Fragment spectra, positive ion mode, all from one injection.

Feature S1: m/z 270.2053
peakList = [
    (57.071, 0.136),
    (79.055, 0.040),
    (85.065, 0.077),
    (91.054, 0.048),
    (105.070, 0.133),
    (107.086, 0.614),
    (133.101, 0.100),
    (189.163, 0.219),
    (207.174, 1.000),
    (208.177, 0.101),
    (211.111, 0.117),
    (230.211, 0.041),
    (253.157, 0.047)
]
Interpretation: Ion C15H28NO3+, likely [M+NH4]+ of C15H24O3; structure open. tR 555 s.
Annotated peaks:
  57.071: C4H9+
  79.055: C6H7+ (loss of C9H21NO3)
  85.065: C5H9O+ (loss of C10H19NO2)
  91.054: C7H7+ (loss of C8H21NO3)
  105.070: C8H9+ (loss of C7H19NO3)
  107.086: C8H11+ (loss of C7H17NO3)
  133.101: C10H13+ (loss of C5H15NO3)
  189.163: C14H21+ (loss of CH7NO3)
  207.174: C14H23O+ (loss of CH5NO2)

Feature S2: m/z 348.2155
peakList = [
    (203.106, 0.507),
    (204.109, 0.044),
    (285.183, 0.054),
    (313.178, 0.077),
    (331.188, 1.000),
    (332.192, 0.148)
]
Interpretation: Ion C20H30NO4+, likely [M+NH4]+ of C20H26O4; structure open. Class: Prenol lipids. tR 518 s.
Annotated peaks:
  203.106: C13H15O2+ (loss of C7H15NO2)
  285.183: C19H25O2+ (loss of CH5NO2)
  313.178: C20H25O3+ (loss of H2O + NH3)
  331.188: C20H27O4+ (loss of NH3)
Structure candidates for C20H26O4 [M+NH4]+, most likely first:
  15-Hydroxy-7-oxodehydroabietic acid, CC(C)(O)c1ccc2c(c1)C(=O)CC1C(C)(C(=O)O)CCCC21C 0.17
  other 0.83

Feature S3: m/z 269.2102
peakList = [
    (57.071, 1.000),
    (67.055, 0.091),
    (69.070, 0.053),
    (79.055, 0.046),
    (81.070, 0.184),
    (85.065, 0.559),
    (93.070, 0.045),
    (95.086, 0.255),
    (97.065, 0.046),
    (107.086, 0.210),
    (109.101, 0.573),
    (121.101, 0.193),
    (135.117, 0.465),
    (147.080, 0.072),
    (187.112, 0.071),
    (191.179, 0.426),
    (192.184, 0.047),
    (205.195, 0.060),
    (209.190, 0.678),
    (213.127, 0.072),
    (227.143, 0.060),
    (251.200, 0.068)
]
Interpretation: The ion is C16H29O3+. tR 595 s.
Annotated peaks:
  57.071: C4H9+
  67.055: C5H7+
  69.070: C5H9+
  79.055: C6H7+ (loss of C10H22O3)
  81.070: C6H9+ (loss of C10H20O3)
  85.065: C5H9O+ (loss of C11H20O2)
  93.070: C7H9+ (loss of C9H20O3)
  95.086: C7H11+ (loss of C9H18O3)
  97.065: C6H9O+ (loss of C10H20O2)
  107.086: C8H11+ (loss of C8H18O3)
  109.101: C8H13+ (loss of C8H16O3)
  121.101: C9H13+ (loss of C7H16O3)
  135.117: C10H15+ (loss of C6H14O3)
  147.080: C10H11O+ (loss of C6H18O2)
  191.179: C14H23+ (loss of C2H6O3)
  205.195: C15H25+ (loss of CH2O2 + H2O)
  209.190: C14H25O+ (loss of C2H4O2)
  251.200: C16H27O2+ (loss of H2O)

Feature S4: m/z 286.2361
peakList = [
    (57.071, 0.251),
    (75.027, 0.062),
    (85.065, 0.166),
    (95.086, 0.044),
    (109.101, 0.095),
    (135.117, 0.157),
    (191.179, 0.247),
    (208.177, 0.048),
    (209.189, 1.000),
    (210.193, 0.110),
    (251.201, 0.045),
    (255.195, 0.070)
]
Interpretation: Ion C16H32NO3+, likely [M+NH4]+ of C16H28O3; structure open. tR 596 s.
Annotated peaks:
  57.071: C4H9+
  85.065: C5H9O+
  95.086: C7H11+ (loss of C9H21NO3)
  109.101: C8H13+ (loss of C8H19NO3)
  135.117: C10H15+ (loss of C6H17NO3)
  191.179: C14H23+ (loss of C2H9NO3)
  209.189: C14H25O+ (loss of C2H7NO2)
  251.201: C16H27O2+ (loss of H2O + NH3)
  255.195: C15H27O3+ (loss of CH5N)

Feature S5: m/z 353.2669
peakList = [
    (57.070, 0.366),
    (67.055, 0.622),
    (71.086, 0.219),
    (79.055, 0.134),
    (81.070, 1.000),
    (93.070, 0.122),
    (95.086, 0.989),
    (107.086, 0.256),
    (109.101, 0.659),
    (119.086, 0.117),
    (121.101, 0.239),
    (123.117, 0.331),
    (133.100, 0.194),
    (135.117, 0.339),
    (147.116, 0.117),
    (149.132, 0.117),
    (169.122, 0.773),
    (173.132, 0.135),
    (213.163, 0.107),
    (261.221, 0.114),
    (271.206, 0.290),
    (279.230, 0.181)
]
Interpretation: The ion is C21H37O4+. tR 576 s.
Annotated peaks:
  57.070: C4H9+
  67.055: C5H7+
  71.086: C5H11+
  79.055: C6H7+
  81.070: C6H9+
  93.070: C7H9+
  95.086: C7H11+
  107.086: C8H11+
  109.101: C8H13+
  119.086: C9H11+
  121.101: C9H13+
  123.117: C9H15+
  133.100: C10H13+
  135.117: C10H15+
  147.116: C11H15+
  149.132: C11H17+
  169.122: C10H17O2+ (loss of C11H20O2)
  173.132: C13H17+ (loss of C8H20O4)
  261.221: C18H29O+ (loss of C3H8O3)
  271.206: C19H27O+ (loss of C2H10O3)
  279.230: C18H31O2+ (loss of C3H6O2)

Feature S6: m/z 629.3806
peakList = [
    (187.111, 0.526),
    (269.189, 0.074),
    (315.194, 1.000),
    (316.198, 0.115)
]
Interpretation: The ion is C40H53O6+. Class: Prenol lipids. tR 579 s.
Annotated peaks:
  187.111: C13H15O+
  269.189: C19H25O+
  315.194: C20H27O3+

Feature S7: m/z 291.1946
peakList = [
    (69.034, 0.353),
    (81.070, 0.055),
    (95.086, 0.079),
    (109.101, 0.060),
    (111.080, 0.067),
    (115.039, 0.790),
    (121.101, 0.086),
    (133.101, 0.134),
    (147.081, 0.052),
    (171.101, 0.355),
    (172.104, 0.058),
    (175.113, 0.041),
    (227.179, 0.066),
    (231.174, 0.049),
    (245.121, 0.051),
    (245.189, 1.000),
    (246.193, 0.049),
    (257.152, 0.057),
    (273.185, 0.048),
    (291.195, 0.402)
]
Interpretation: The ion is C18H27O3+. tR 565 s.
Annotated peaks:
  69.034: C4H5O+
  81.070: C6H9+
  95.086: C7H11+ (loss of C11H16O3)
  109.101: C8H13+ (loss of C10H14O3)
  111.080: C7H11O+ (loss of C11H16O2)
  115.039: C5H7O3+ (loss of C13H20)
  121.101: C9H13+ (loss of C9H14O3)
  133.101: C10H13+ (loss of C8H14O3)
  147.081: C10H11O+ (loss of C8H16O2)
  171.101: C9H15O3+ (loss of C9H12)
  227.179: C17H23+ (loss of CH2O2 + H2O)
  231.174: C16H23O+ (loss of C2H4O2)
  245.189: C17H25O+ (loss of CH2O2)
  257.152: C17H21O2+ (loss of CH6O)
  273.185: C18H25O2+ (loss of H2O)
  291.195: C18H27O3+ (precursor)

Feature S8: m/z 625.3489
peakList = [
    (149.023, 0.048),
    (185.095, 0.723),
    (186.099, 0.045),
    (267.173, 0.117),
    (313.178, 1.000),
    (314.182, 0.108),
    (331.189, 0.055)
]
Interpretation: The ion is C40H49O6+. tR 519 s.
Annotated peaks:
  149.023: C8H5O3+
  185.095: C13H13O+
  267.173: C19H23O+
  313.178: C20H25O3+
  331.189: C20H27O4+

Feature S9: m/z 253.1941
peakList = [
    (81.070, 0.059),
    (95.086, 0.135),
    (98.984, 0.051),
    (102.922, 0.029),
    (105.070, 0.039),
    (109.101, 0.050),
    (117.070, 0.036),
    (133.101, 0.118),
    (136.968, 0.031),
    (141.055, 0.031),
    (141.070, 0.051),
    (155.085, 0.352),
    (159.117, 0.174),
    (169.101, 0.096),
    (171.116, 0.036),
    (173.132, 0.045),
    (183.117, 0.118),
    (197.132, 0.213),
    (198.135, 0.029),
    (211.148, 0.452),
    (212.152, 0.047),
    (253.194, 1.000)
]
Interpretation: The ion is C19H25+. tR 570 s.
Annotated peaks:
  81.070: C6H9+ (loss of C13H16)
  95.086: C7H11+ (loss of C12H14)
  105.070: C8H9+ (loss of C11H16)
  109.101: C8H13+ (loss of C11H12)
  117.070: C9H9+ (loss of C10H16)
  133.101: C10H13+ (loss of C9H12)
  141.070: C11H9+ (loss of C8H16)
  155.085: C12H11+ (loss of C7H14)
  159.117: C12H15+ (loss of C7H10)
  169.101: C13H13+ (loss of C6H12)
  171.116: C13H15+ (loss of C6H10)
  173.132: C13H17+ (loss of C6H8)
  183.117: C14H15+ (loss of C5H10)
  197.132: C15H17+ (loss of C4H8)
  211.148: C16H19+ (loss of C3H6)
  253.194: C19H25+ (precursor)

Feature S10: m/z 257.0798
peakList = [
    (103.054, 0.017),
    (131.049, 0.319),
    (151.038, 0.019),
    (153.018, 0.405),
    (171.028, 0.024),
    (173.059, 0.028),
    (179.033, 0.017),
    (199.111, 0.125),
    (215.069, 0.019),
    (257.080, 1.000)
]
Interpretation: Pinocembrin, C15H12O4, [M+H]+, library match (level 2). SMILES O=C1CC(c2ccccc2)Oc2cc(O)cc(O)c21. Class: Flavonoids. tR 548 s.
Annotated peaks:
  103.054: C8H7+ (loss of C7H6O4)
  131.049: C9H7O+ (loss of C6H6O3)
  151.038: C8H7O3+ (loss of C7H6O)
  153.018: C7H5O4+ (loss of C8H8)
  173.059: C11H9O2+ (loss of C4H4O2)
  179.033: C9H7O4+ from *C1CC(=O)c2c(O)cc(O)cc2O1
  215.069: C13H11O3+ (loss of C2H2O)
  257.080: C15H13O4+ (precursor)

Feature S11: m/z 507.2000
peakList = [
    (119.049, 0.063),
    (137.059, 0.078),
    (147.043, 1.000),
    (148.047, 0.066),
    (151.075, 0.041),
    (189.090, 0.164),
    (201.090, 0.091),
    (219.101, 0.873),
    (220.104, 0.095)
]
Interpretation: Level 2: Lariciresinol p-coumarate | C29H30O8 | [M+H]+ | COc1cc(CC2COC(c3ccc(O)c(OC)c3)C2COC(=O)C=Cc2ccc(O)cc2)ccc1O. Belongs to Lignans, neolignans and related compounds > Furanoid lignans. tR 532 s.
Annotated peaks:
  119.049: C8H7O+ from *C=Cc1ccc(O)cc1
  137.059: C8H9O2+ from *Cc1ccc(O)c(OC)c1
  147.043: C9H7O2+ coumaroyl acylium
  151.075: C9H11O2+
  189.090: C12H13O2+
  201.090: C13H13O2+
  219.101: C13H15O3+

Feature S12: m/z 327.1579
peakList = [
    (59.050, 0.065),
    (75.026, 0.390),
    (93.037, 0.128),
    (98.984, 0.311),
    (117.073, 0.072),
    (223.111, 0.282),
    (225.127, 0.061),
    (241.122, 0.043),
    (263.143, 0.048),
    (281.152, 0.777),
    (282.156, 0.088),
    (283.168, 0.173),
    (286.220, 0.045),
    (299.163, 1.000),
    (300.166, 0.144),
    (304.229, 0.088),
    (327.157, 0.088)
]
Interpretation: The ion is C20H23O4+. tR 527 s.
Annotated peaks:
  59.050: C3H7O+
  223.111: C16H15O+ (loss of C4H8O3)
  225.127: C16H17O+ (loss of C4H6O3)
  241.122: C16H17O2+ (loss of C4H6O2)
  263.143: C19H19O+ (loss of CH2O2 + H2O)
  281.152: C19H21O2+ (loss of CH2O2)
  283.168: C19H23O2+ (loss of CO2)
  299.163: C19H23O3+ (loss of CO)
  327.157: C20H23O4+ (precursor)
Structure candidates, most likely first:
  CC12CCCC3(C)C1=C(OC2=O)C(=O)c1cc(C(C)(C)O)ccc13 as [M+H]+ 0.32
  Cc1cc(=O)c(C)c2c3c1CC1C4CC(C)C(CC2)(C(=O)O4)C31O as [M+H]+ 0.05
  Cc1c2c3c(cc(=O)c1C)CCC14C(=O)OC(CC1C)C(C2)C34O as [M+H]+ 0.05
  CC1(C(=O)O)CCCC2(C)C1=C(O)C(=O)c1cc(C(C)(C)O)ccc12 as [M+H-H2O]+ 0.04
  other 0.54

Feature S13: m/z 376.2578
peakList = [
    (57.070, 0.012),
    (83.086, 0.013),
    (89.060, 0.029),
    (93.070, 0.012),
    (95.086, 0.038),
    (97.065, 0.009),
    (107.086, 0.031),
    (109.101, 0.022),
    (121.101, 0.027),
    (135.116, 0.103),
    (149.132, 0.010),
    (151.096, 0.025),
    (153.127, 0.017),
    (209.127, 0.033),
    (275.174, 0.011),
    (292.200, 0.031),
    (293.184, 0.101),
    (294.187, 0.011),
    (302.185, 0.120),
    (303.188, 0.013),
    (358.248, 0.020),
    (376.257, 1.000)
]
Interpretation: Ion C21H34N3O3+, likely [M+H]+ of C21H33N3O3; structure open. tR 541 s.
Annotated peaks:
  57.070: C4H9+
  83.086: C6H11+
  93.070: C7H9+
  95.086: C7H11+
  97.065: C6H9O+
  107.086: C8H11+
  109.101: C8H13+
  121.101: C9H13+
  135.116: C10H15+
  149.132: C11H17+
  153.127: C10H17O+
  209.127: C11H17N2O2+ (loss of C10H17NO)
  275.174: C16H23N2O2+ (loss of C5H11NO)
  292.200: C16H26N3O2+ (loss of C5H8O)
  293.184: C16H25N2O3+ (loss of C5H9N)
  302.185: C17H24N3O2+ (loss of C4H10O)
  358.248: C21H32N3O2+ (loss of H2O)
  376.257: C21H34N3O3+ (precursor)
Structure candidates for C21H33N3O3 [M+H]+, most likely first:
  CC(C)(C)C(=O)Nc1cc(NC(=O)C(C)(C)C)cc(NC(=O)C(C)(C)C)c1 0.39
  N-[3,5-bis(2-methylbutanoylamino)phenyl]-2-methylbutanamide, CCC(C)C(=O)Nc1cc(NC(=O)C(C)CC)cc(NC(=O)C(C)CC)c1 0.05
  other 0.56

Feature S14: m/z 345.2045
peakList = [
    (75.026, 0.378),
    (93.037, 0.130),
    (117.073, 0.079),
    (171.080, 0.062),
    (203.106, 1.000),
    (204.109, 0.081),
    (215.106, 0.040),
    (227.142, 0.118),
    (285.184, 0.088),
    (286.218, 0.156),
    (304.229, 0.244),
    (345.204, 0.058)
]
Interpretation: Ion C21H29O4+, likely [M+H]+ of C21H28O4; structure open. Class: Prenol lipids. tR 547 s.
Annotated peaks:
  171.080: C12H11O+ (loss of C9H18O3)
  203.106: C13H15O2+ (loss of C8H14O2)
  215.106: C14H15O2+ (loss of C7H14O2)
  227.142: C16H19O+ (loss of C5H10O3)
  285.184: C19H25O2+ (loss of C2H4O2)
  345.204: C21H29O4+ (precursor)
Structure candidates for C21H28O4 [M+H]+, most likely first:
  Methyl 15-hydroxy-7-oxodehydroabietate, COC(=O)C1(C)CCCC2(C)c3ccc(C(C)(C)O)cc3C(=O)CC12 0.44
  COC(=O)C1(C)CCCC2(C)c3cc(OC)c(C(C)=O)cc3CCC12 0.10
  COC(=O)C1(C)CCCC2(C)c3cc(O)c(C(C)C)cc3C(=O)CC12 0.05
  other 0.41

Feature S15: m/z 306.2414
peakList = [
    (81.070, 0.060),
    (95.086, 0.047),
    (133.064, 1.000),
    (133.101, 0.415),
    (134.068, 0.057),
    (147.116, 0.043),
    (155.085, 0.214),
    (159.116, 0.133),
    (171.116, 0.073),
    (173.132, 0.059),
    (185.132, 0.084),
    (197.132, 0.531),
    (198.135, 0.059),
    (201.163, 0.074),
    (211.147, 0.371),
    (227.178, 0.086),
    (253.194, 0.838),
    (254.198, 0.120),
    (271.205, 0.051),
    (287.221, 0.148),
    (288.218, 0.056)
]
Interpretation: Ion C19H32NO2+, likely [M+NH4]+ of C19H28O2; structure open. tR 589 s.
Annotated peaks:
  81.070: C6H9+
  95.086: C7H11+
  133.064: C9H9O+ (loss of C10H23NO)
  133.101: C10H13+ (loss of C9H19NO2)
  147.116: C11H15+ (loss of C8H17NO2)
  155.085: C12H11+ (loss of C7H21NO2)
  159.116: C12H15+ (loss of C7H17NO2)
  173.132: C13H17+ (loss of C6H15NO2)
  201.163: C15H21+ (loss of C4H11NO2)
  211.147: C16H19+ (loss of C3H13NO2)
  227.178: C17H23+ (loss of C2H9NO2)
  253.194: C19H25+ (loss of 2 H2O + NH3)
  271.205: C19H27O+ (loss of H2O + NH3)

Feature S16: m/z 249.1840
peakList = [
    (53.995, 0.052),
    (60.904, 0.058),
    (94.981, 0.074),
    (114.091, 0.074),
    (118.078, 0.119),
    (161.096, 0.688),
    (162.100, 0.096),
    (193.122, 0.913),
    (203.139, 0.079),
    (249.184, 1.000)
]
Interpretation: The ion is C16H25O2+. tR 594 s.
Annotated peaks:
  118.078: C9H10+•
  161.096: C11H13O+ (loss of C5H12O)
  193.122: C12H17O2+ (loss of C4H8)
  249.184: C16H25O2+ (precursor)
Structure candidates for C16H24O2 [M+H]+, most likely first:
  CC(C)(C)CCC1=CC(=O)C(=O)C=C1C(C)(C)C 0.12
  COC=C1C=C(C(C)(C)C)C(=O)C(C(C)(C)C)=C1 0.03
  other 0.85

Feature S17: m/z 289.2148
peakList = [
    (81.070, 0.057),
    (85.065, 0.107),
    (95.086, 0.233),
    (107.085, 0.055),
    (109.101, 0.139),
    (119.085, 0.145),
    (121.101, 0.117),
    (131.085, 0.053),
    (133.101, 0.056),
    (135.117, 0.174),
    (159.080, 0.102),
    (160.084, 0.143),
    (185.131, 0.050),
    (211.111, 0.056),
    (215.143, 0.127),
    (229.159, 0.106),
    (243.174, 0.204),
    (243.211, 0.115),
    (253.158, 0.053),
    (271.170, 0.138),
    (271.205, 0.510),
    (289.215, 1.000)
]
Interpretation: The ion is C19H29O2+. tR 554 s.
Annotated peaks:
  81.070: C6H9+
  85.065: C5H9O+
  95.086: C7H11+ (loss of C12H18O2)
  107.085: C8H11+ (loss of C11H18O2)
  109.101: C8H13+ (loss of C11H16O2)
  119.085: C9H11+ (loss of C10H18O2)
  121.101: C9H13+ (loss of C10H16O2)
  131.085: C10H11+ (loss of C9H18O2)
  133.101: C10H13+ (loss of C9H16O2)
  135.117: C10H15+ (loss of C9H14O2)
  159.080: C11H11O+ (loss of C8H18O)
  185.131: C14H17+ (loss of C5H12O2)
  215.143: C15H19O+ (loss of C4H10O)
  229.159: C16H21O+ (loss of C3H8O)
  243.174: C17H23O+ (loss of C2H6O)
  243.211: C18H27+ (loss of CH2O2)
  271.205: C19H27O+ (loss of H2O)
  289.215: C19H29O2+ (precursor)

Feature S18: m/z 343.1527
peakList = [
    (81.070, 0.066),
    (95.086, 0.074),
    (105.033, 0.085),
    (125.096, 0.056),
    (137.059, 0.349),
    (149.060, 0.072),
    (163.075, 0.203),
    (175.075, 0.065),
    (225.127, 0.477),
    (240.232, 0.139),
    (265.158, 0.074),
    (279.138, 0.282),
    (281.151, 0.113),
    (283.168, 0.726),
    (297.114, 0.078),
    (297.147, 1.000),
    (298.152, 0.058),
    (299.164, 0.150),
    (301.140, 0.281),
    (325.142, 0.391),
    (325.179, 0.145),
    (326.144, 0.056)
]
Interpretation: The ion is C20H23O5+. tR 535 s.
Annotated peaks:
  81.070: C6H9+
  95.086: C7H11+
  105.033: C7H5O+
  125.096: C8H13O+
  137.059: C8H9O2+
  149.060: C9H9O2+ (loss of C11H14O3)
  163.075: C10H11O2+ (loss of C10H12O3)
  175.075: C11H11O2+ (loss of C9H12O3)
  225.127: C16H17O+ (loss of C4H6O4)
  265.158: C19H21O+ (loss of CH2O4)
  279.138: C19H19O2+ (loss of CH2O2 + H2O)
  297.147: C19H21O3+ (loss of CH2O2)
  299.164: C19H23O3+ (loss of CO2)
  325.142: C20H21O4+ (loss of H2O)

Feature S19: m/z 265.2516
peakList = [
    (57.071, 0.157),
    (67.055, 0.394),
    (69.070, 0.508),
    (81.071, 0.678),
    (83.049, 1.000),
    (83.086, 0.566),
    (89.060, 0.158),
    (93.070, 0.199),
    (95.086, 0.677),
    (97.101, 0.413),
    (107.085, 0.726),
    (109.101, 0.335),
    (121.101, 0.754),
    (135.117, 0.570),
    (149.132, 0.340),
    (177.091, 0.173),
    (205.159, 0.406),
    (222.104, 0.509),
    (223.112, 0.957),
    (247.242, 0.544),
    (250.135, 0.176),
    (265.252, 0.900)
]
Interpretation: The ion is C18H33O+. Class: Fatty Acyls. tR 586 s.
Annotated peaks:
  57.071: C4H9+
  67.055: C5H7+ (loss of C13H26O)
  69.070: C5H9+ (loss of C13H24O)
  81.071: C6H9+ (loss of C12H24O)
  83.049: C5H7O+ (loss of C13H26)
  83.086: C6H11+ (loss of C12H22O)
  93.070: C7H9+ (loss of C11H24O)
  95.086: C7H11+ (loss of C11H22O)
  97.101: C7H13+ (loss of C11H20O)
  107.085: C8H11+ (loss of C10H22O)
  109.101: C8H13+ (loss of C10H20O)
  121.101: C9H13+ (loss of C9H20O)
  135.117: C10H15+ (loss of C8H18O)
  149.132: C11H17+ (loss of C7H16O)
  247.242: C18H31+ (loss of H2O)
  265.252: C18H33O+ (precursor)

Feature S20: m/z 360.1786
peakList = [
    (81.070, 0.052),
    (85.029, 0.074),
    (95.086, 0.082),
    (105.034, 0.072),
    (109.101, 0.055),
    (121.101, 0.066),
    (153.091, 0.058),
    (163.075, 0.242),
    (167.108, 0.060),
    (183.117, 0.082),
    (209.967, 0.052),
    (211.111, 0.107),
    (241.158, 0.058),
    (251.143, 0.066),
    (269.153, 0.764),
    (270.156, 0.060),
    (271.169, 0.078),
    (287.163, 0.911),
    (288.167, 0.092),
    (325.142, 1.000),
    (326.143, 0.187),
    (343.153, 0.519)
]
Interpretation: Ion C20H26NO5+, likely [M+NH4]+ of C20H22O5; structure open. tR 542 s.
Annotated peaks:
  81.070: C6H9+
  85.029: C4H5O2+
  95.086: C7H11+
  105.034: C7H5O+
  109.101: C8H13+
  121.101: C9H13+
  153.091: C9H13O2+
  163.075: C10H11O2+ (loss of C10H15NO3)
  183.117: C14H15+ (loss of C6H11NO5)
  211.111: C15H15O+ (loss of C5H11NO4)
  241.158: C17H21O+ (loss of C3H5NO4)
  251.143: C18H19O+ (loss of C2H7NO4)
  269.153: C18H21O2+ (loss of C2H5NO3)
  271.169: C18H23O2+ (loss of C2H3NO3)
  287.163: C18H23O3+ (loss of C2H3NO2)
  325.142: C20H21O4+ (loss of H2O + NH3)
  343.153: C20H23O5+ (loss of NH3)

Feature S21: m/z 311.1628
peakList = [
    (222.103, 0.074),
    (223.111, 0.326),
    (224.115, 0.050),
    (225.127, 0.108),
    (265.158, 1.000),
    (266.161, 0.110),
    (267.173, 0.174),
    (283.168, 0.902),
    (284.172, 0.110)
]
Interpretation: The ion is C20H23O3+. tR 594 s.
Annotated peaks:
  223.111: C16H15O+ (loss of C4H8O2)
  225.127: C16H17O+ (loss of C4H6O2)
  265.158: C19H21O+ (loss of CH2O2)
  267.173: C19H23O+ (loss of CO2)
  283.168: C19H23O2+ (loss of CO)

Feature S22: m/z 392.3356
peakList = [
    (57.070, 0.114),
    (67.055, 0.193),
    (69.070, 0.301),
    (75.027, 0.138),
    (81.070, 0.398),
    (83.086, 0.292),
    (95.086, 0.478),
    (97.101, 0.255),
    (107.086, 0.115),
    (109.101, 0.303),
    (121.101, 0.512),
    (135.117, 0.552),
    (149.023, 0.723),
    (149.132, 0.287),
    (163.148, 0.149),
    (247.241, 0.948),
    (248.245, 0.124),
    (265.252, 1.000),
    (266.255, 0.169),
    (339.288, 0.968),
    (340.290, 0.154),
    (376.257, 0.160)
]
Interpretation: The ion is C21H46NO5+. Class: Fatty Acyls. tR 591 s.
Annotated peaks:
  57.070: C4H9+
  67.055: C5H7+
  69.070: C5H9+
  81.070: C6H9+
  83.086: C6H11+
  95.086: C7H11+
  97.101: C7H13+
  107.086: C8H11+
  109.101: C8H13+
  121.101: C9H13+
  135.117: C10H15+
  149.132: C11H17+
  163.148: C12H19+
  247.241: C18H31+ (loss of C3H15NO5)
  265.252: C18H33O+ (loss of C3H13NO4)
  339.288: C21H39O3+ (loss of 2 H2O + NH3)

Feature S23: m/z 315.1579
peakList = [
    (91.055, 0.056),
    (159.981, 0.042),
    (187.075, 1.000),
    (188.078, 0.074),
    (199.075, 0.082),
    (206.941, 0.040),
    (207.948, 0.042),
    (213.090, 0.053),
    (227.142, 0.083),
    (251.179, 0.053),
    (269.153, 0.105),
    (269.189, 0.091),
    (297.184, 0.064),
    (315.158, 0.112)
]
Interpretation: Ion C19H23O4+, likely [M+H]+ of C19H22O4; structure open. tR 527 s.
Annotated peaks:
  91.055: C7H7+
  187.075: C12H11O2+ (loss of C7H12O2)
  199.075: C13H11O2+ (loss of C6H12O2)
  213.090: C14H13O2+ (loss of C5H10O2)
  227.142: C16H19O+ (loss of C3H4O3)
  269.153: C18H21O2+ (loss of CH2O2)
  315.158: C19H23O4+ (precursor)
Structure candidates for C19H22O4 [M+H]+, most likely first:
  CC(=O)c1ccc2c(c1)C(=O)CC1C(C)(C(=O)O)CCCC21C 0.43
  other 0.57

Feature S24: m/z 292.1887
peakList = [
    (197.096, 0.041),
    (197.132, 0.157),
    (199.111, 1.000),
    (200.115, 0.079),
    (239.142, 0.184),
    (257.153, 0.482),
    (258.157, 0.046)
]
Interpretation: Ion C17H26NO3+, likely [M+NH4]+ of C17H22O3; structure open. tR 548 s.
Annotated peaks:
  197.096: C14H13O+ (loss of C3H13NO2)
  197.132: C15H17+ (loss of C2H9NO3)
  199.111: C14H15O+ (loss of C3H11NO2)
  239.142: C17H19O+ (loss of 2 H2O + NH3)
  257.153: C17H21O2+ (loss of H2O + NH3)

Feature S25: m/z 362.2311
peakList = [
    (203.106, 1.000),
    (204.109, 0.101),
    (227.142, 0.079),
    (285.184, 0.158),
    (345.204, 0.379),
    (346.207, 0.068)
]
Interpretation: Ion C21H32NO4+, likely [M+NH4]+ of C21H28O4; structure open. Class: Prenol lipids. tR 547 s.
Annotated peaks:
  203.106: C13H15O2+ (loss of C8H17NO2)
  227.142: C16H19O+ (loss of C5H13NO3)
  285.184: C19H25O2+ (loss of C2H7NO2)
  345.204: C21H29O4+ (loss of NH3)
Structure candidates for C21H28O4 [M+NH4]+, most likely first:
  COC(=O)C1(C)CCCC2(C)c3cc(OC)c(C(C)=O)cc3CCC12 0.19
  Methyl 15-hydroxy-7-oxodehydroabietate, COC(=O)C1(C)CCCC2(C)c3ccc(C(C)(C)O)cc3C(=O)CC12 0.13
  COC(=O)C1(C)CCCC2(C)c3cc(O)c(C(C)C)cc3C(=O)CC12 0.05
  other 0.63

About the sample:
The study covers: Bacteria, Fungi
Mass spectrometer: Q Exactive Plus
This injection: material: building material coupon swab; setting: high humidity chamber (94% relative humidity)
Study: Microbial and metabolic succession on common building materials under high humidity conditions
Keywords: metabolomics, built environment
Accession: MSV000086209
